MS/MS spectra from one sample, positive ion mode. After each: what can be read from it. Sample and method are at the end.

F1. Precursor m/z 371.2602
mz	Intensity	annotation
119.086	180	C9H11+
133.102	165	C10H13+
145.102	266	C11H13+
159.118	303	C12H15+
185.133	164	C14H17+
199.149	217	C15H19+
211.149	196	C16H19+
213.164	164	C16H21+
245.155	169	C16H21O2+
247.170	160	C16H23O2+
259.170	222	C17H23O2+
353.250	577	C24H33O2+ (loss of H2O)
355.266	376
371.260	999	C24H35O3+ (precursor)
ID: Composition C24H35O3+; not identified further. Likely class: Steroids and steroid derivatives. Confidence 1.00. RT 5.7 min.

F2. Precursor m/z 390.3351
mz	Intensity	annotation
91.054	543	C7H7+
92.058	37
113.059	29	C6H9O2+
119.084	41	C9H11+
123.079	21
133.101	22
137.096	24
147.116	29	C11H15+
173.129	30
298.272	693	C18H36NO2+ (loss of C7H8)
299.278	143
388.264	24
390.334	999	C25H44NO2+ (precursor)
ID: Ion C25H44NO2+, likely [M]+ of C25H44NO2; structure open. Confidence 0.90. RT 6.3 min.
Candidates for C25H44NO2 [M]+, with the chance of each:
  C[N+](C)(CCCCCCCCCCCCCCCC(=O)O)Cc1ccccc1 (in silico): 0.18
  benzyl-bis(2-hydroxyethyl)-tetradec-13-enylazanium, C=CCCCCCCCCCCCC[N+](CCO)(CCO)Cc1ccccc1: 0.07
  something else: 0.75

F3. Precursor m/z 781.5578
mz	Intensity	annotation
319.241	37
337.251	290	C24H33O+
338.254	78
355.262	999	C24H35O2+
356.266	275
357.268	37
373.272	864	C24H37O3+
374.276	232
375.280	34
391.283	286	C24H39O4+
392.286	79
ID: Composition C48H77O8+; not identified further. Confidence 1.00. RT 6.1 min.

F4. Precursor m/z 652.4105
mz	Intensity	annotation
87.044	89	C4H7O2+
89.060	633	C4H9O2+
103.038	256
131.070	66	C6H11O3+
133.086	999	C6H13O3+
134.089	78
175.096	75	C8H15O4+
177.112	460	C8H17O4+
213.123	68
221.137	100	C10H21O5+
329.117	61
635.383	196
636.385	63
652.412	70	C28H62NO15+ (precursor)
ID: [M+NH4]+ of C28H58O15. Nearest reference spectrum HO-PEG14-OH, O(CCOCCOCCOCCOCCO)CCOCCOCCOCCOCCOCCOCCOCCOCCO; the fit is partial, so an isomer is as likely. RT 4.0 min.

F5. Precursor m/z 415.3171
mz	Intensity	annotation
119.086	239	C9H11+
133.101	225	C10H13+
145.101	267	C11H13+
147.115	279	C11H15+
157.016	161
157.100	267	C12H13+
159.116	314	C12H15+
161.130	287
199.147	269	C15H19+
209.077	241
215.177	196	C16H23+
227.178	231	C17H23+
397.307	999	C27H41O2+ (loss of H2O)
398.309	264
ID: Composition C27H43O3+; not identified further. Likely class: Steroids and steroid derivatives. Confidence 1.00. RT 6.6 min.

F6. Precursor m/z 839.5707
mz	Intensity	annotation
89.060	59
124.082	32
133.087	95
177.113	57
355.266	363
356.270	125
357.273	35
373.277	139
374.279	76
431.280	999	C26H39O5+
432.284	266
433.285	45
449.290	48
ID: Composition C48H80NaO10+; not identified further. Likely class: Steroids and steroid derivatives. Confidence 1.00. RT 5.7 min.

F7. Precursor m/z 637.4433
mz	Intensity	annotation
121.100	47	C9H13+
165.127	42	C11H17O+
191.142	34
193.121	30
255.209	180	C19H27+
256.212	38
273.220	434	C19H29O+
274.224	91
283.204	55	C20H27O+
301.215	263	C20H29O2+
302.218	53
319.225	999	C20H31O3+
320.228	212
ID: Composition C40H61O6+; not identified further. Confidence 1.00. RT 6.4 min.

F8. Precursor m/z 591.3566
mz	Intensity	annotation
87.044	75	C4H7O2+
89.060	713	C4H9O2+
90.063	39
131.070	53	C6H11O3+
133.085	999	C6H13O3+
134.088	69
175.096	51	C8H15O4+
177.111	327	C8H17O4+
221.137	43	C10H21O5+
ID: Level 2: HO-PEG13-OH | C26H54O14 | [M+H]+ | OCCOCCOCCOCCOCCOCCOCCOCCOCCOCCOCCOCCOCCO. RT 3.9 min.

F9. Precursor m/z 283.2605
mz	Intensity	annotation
69.070	509	C5H9+
79.054	434	C6H7+
81.070	613	C6H9+
83.085	886	C6H11+
93.069	894	C7H9+
95.085	999	C7H11+
97.064	632	C6H9O+
97.100	724	C7H13+
107.084	947	C8H11+
109.100	472	C8H13+
121.100	962	C9H13+
135.115	983	C10H15+
149.131	734	C11H17+
163.146	447
ID: Composition C18H35O2+; not identified further. Likely class: Fatty Acyls. Confidence 1.00. RT 7.6 min.

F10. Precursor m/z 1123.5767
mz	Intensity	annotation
453.336	230
454.337	68
475.317	999
476.322	322
493.327	957
494.330	347
495.334	71
511.336	143
512.341	62
551.304	80
945.652	174	C58H89O10+
946.657	152
963.671	118
964.668	73
ID: Ion C60H92NaO14S2+, likely [2M+Na]+ of C30H46O7S; structure open. Likely class: Prenol lipids. Another ion of the same compound would help confirm this. Confidence 0.90. RT 6.2 min.

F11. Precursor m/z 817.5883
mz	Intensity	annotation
337.255	49
355.266	999	C24H35O2+
356.269	272
357.273	37
373.276	535	C24H37O3+
374.280	142
ID: Composition C48H81O10+; not identified further. Likely class: Steroids and steroid derivatives. Confidence 1.00. RT 5.7 min.

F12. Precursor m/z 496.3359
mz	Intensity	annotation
86.095	89	C5H12N+
104.106	219	C5H14NO+
123.040	102
123.079	58	C8H11O+
124.998	87	C2H6O4P+
165.090	99	C10H13O2+
184.072	999	C5H15NO4P+
185.076	58
223.092	51
237.109	57
251.124	67
313.270	53	C19H37O3+
478.328	78	C24H49NO6P+ (loss of H2O)
496.338	126	C24H51NO7P+ (precursor)
ID: [M+H]+ of LPC 16:0, C24H50NO7P (rule-based lipid annotation). RT 7.0 min.

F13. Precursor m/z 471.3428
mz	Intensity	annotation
121.100	38	C9H13+
135.115	78	C10H15+
149.095	49	C10H13O+
175.146	65	C13H19+
177.162	39	C13H21+
189.162	116	C14H21+
217.157	62	C15H21O+
235.167	129	C15H23O2+
263.162	40	C16H23O3+
271.203	46	C19H27O+
317.209	156	C20H29O3+
407.328	49	C29H43O+ (loss of CH2O2 + H2O)
425.339	50	C29H45O2+ (loss of CH2O2)
471.343	999	C30H47O4+ (precursor)
ID: Composition C30H47O4+; not identified further. Confidence 1.00. RT 7.3 min.

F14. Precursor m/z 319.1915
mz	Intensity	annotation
123.081	67	C8H11O+
135.082	49
137.097	163
149.096	197	C10H13O+
165.092	999	C10H13O2+
166.095	72
171.115	49	C13H15+
177.091	120	C11H13O2+
189.091	143	C12H13O2+
191.106	72	C12H15O2+
203.108	413	C13H15O2+
204.111	57
205.124	57	C13H17O2+
283.171	116	C19H23O2+ (loss of 2 H2O)
ID: Ion C19H27O4+, likely [M+H]+ of C19H26O4; structure open. Confidence 0.95. RT 5.7 min.

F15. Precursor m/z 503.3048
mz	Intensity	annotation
87.044	70	C4H7O2+
89.060	810	C4H9O2+
90.063	36
131.070	41	C6H11O3+
133.085	999	C6H13O3+
134.089	75
177.111	245	C8H17O4+
221.137	30	C10H21O5+
ID: [M+H]+ of undecaethylene glycol (C22H46O12); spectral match. OCCOCCOCCOCCOCCOCCOCCOCCOCCOCCOCCO. RT 3.7 min.

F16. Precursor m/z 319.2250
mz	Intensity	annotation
95.085	343	C7H11+
107.085	351	C8H11+
109.100	618	C8H13+
121.101	739	C9H13+
133.100	311	C10H13+
135.116	362	C10H15+
145.101	344	C11H13+
147.116	620	C11H15+
149.131	313	C11H17+
165.127	353	C11H17O+
255.209	986	C19H27+ (loss of CH2O2 + H2O)
273.220	999	C19H29O+ (loss of CH2O2)
301.214	363	C20H29O2+ (loss of H2O)
319.225	345	C20H31O3+ (precursor)
ID: Composition C20H31O3+; not identified further. Likely class: Prenol lipids. Confidence 1.00. RT 6.4 min.

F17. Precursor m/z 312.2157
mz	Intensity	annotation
85.028	999	C4H5O2+
109.101	249	C8H13+
123.079	112	C8H11O+
130.064	146	C9H8N+
144.101	202	C7H14NO2+
161.063	160
189.042	171
207.053	125
233.068	244
251.077	112
253.140	134	C14H21O4+ (loss of C3H9N)
277.094	168
291.125	120
312.217	297	C17H30NO4+ (precursor)
ID: Lipid: CAR 10:2 (C17H29NO4, [M+H]+). RT 3.8 min.

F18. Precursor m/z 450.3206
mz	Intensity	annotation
147.116	207	C11H15+
149.132	184	C11H17+
158.080	268	C7H12NO3+
161.132	219	C12H17+
175.148	252	C13H19+
177.126	193	C12H17O+
194.117	197
201.163	459	C15H21+
215.178	306	C16H23+
321.257	411	C24H33+
339.267	731	C24H35O+
340.269	224
414.299	999	C26H40NO3+ (loss of 2 H2O)
415.303	272
ID: [M+H]+ of Glycoursodeoxycholic acid (C26H43NO5); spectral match. CC(CCC(=O)NCC(=O)O)C1CCC2C3C(O)CC4CC(O)CCC4(C)C3CCC12C Ambiguous: glycodeoxycholic acid (CC(CCC(=O)NCC(=O)O)C1CCC2C3CCC4CC(O)CCC4(C)C3CC(O)C12C) fits too. Compound class: Lipids and lipid-like molecules / Steroids and steroid derivatives. RT 5.8 min.

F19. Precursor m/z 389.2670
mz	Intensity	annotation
105.070	472	C8H9+
107.084	517	C8H11+
119.085	579	C9H11+
145.100	625	C11H13+
147.115	641	C11H15+
157.101	573	C12H13+
159.116	999	C12H15+
171.116	562	C13H15+
197.133	549	C15H17+
199.147	557	C15H19+
211.145	474	C16H19+
335.234	957	C24H31O+ (loss of 3 H2O)
353.246	886	C24H33O2+ (loss of 2 H2O)
355.262	600
ID: Composition C24H37O4+; not identified further. Confidence 1.00. RT 6.2 min.

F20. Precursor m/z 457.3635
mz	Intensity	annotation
107.084	59	C8H11+
109.100	53	C8H13+
135.115	86	C10H15+
149.094	53	C10H13O+
161.130	52	C12H17+
175.147	58	C13H19+
189.162	134	C14H21+
203.178	58	C15H23+
231.172	81	C16H23O+
249.182	83	C16H25O2+
303.230	170	C20H31O2+
439.354	139	C30H47O2+ (loss of H2O)
440.356	53
457.364	999	C30H49O3+ (precursor)
ID: Ion C30H49O3+, likely [M+H]+ of C30H48O3; structure open. Likely class: Prenol lipids. Confidence 0.97. RT 7.3 min.

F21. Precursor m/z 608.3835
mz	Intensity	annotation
87.044	76	C4H7O2+
89.059	640	C4H9O2+
103.038	279
131.069	63
133.085	999	C6H13O3+
134.089	62
175.095	50
177.111	415	C8H17O4+
178.115	37
221.136	79	C10H21O5+
265.164	41	C12H25O6+
591.355	161	C26H55O14+ (loss of NH3)
592.359	49
608.377	36	C26H58NO14+ (precursor)
ID: Level 3: C26H54O14 | [M+NH4]+ | HO-PEG13-OH or isomer | OCCOCCOCCOCCOCCOCCOCCOCCOCCOCCOCCOCCOCCO. RT 3.9 min.

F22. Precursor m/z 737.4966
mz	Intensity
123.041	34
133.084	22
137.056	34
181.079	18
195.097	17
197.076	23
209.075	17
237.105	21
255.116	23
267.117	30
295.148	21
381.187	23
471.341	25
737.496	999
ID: Unassigned. RT 7.4 min.

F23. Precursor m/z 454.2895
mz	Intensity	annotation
97.064	91	C6H9O+
123.041	132
123.080	97	C8H11O+
155.010	91	C3H8O5P+
193.080	88
209.077	134
251.120	64
265.101	97
267.117	78
282.277	203	C18H36NO+
283.278	90
295.147	61
313.272	999	C19H37O3+
314.275	224
ID: Lipid: LPE 16:0 (C21H44NO7P, [M+H]+). The spectrum gives chain length, not branching or attachment site. RT 6.9 min.

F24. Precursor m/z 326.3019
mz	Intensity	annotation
62.061	222	C2H8NO+
69.069	268	C5H9+
81.070	310	C6H9+
83.085	298	C6H11+
95.085	414	C7H11+
97.100	224	C7H13+
107.086	275	C8H11+
109.101	251	C8H13+
121.100	576	C9H13+
123.078	298
135.115	320	C10H15+
186.219	247	C12H28N+
308.292	999	C20H38NO+ (loss of H2O)
309.277	795	C20H37O2+ (loss of NH3)
ID: Lipid NAE 18:1 (C20H39NO2, [M+H]+); chains and positions are not fixed. Confidence 0.93. RT 8.1 min.

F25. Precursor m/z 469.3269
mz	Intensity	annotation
107.085	47	C8H11+
119.085	47	C9H11+
135.116	50	C10H15+
149.094	73	C10H13O+
175.147	64	C13H19+
181.083	44
189.161	141	C14H21+
205.157	74	C14H21O+
217.156	73	C15H21O+
235.167	122	C15H23O2+
317.208	126	C20H29O3+
405.314	48	C29H41O+ (loss of CH2O2 + H2O)
423.322	123	C29H43O2+ (loss of CH2O2)
469.327	999	C30H45O4+ (precursor)
ID: Composition C30H45O4+; not identified further. Confidence 1.00. RT 7.6 min.

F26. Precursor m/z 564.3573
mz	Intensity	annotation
87.044	85	C4H7O2+
89.060	620	C4H9O2+
103.038	188
131.070	70	C6H11O3+
133.085	999	C6H13O3+
134.089	75
175.096	61	C8H15O4+
177.111	477	C8H17O4+
178.115	46
221.137	77	C10H21O5+
265.162	33	C12H25O6+
547.330	165	C24H51O13+ (loss of NH3)
548.332	41
564.355	37	C24H54NO13+ (precursor)
ID: C24H50O13, seen as [M+NH4]+. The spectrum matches dodecaethylene glycol, OCCOCCOCCOCCOCCOCCOCCOCCOCCOCCOCCOCCO (MSI level 2). No standard was run, so an isomer is possible. RT 3.8 min.

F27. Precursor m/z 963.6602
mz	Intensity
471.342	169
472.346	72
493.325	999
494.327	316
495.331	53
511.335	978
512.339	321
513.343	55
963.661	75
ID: Composition C60H92NaO8+; not identified further. Likely class: Prenol lipids. Confidence 0.98. RT 7.3 min.

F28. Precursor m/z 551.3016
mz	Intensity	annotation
135.116	52	C10H15+
149.095	42	C10H13O+
175.147	54	C13H19+
177.163	41	C13H21+
189.163	109	C14H21+
217.158	75	C15H21O+
235.168	65	C15H23O2+
263.163	62	C16H23O3+
317.210	117	C20H29O3+
407.330	57
453.334	137	C30H45O3+ (loss of H2O4S)
454.339	47
471.345	76	C30H47O4+ (loss of SO3)
551.302	999	C30H47O7S+ (precursor)
ID: Ion C30H47O7S+, likely [M+H]+ of C30H46O7S; structure open. Likely class: Prenol lipids. Confidence 0.97. RT 6.2 min.
Candidates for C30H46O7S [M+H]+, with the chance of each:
  CC1(C(=O)O)CCC2(C)CCC3(C)C(=CC(=O)C4C5(C)CCC(OS(=O)(=O)O)C(C)(C)C5CCC43C)C2C1 (in silico): 0.21
  something else: 0.79

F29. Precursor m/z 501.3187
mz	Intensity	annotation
173.132	62	C13H17+
175.148	50	C13H19+
181.082	45
199.147	42	C15H19+
217.156	53	C15H21O+
219.135	38	C14H19O2+
229.121	49	C15H17O2+
247.131	79	C15H19O3+
265.143	66	C15H21O4+
437.302	159	C29H41O3+ (loss of CH2O2 + H2O)
438.304	61
455.313	110	C29H43O4+ (loss of CH2O2)
456.317	44
501.318	999	C30H45O6+ (precursor)
ID: Ion C30H45O6+, likely [M+H]+ of C30H44O6; structure open. Likely class: Prenol lipids. Confidence 0.96. RT 6.4 min.

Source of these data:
Species: Homo sapiens
MS platform: maXis
Study design: Untargeted LC-MS/MS of human fecal swab extracts to test swab collection and wash extraction for a feeding study. Samples are fecal swabs, run with extraction blanks and standard mixes.
Material: feces (swab extract)
Method: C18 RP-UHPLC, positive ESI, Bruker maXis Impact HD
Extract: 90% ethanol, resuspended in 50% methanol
Project: feeding study
Tags: human, fecal, swab wash test
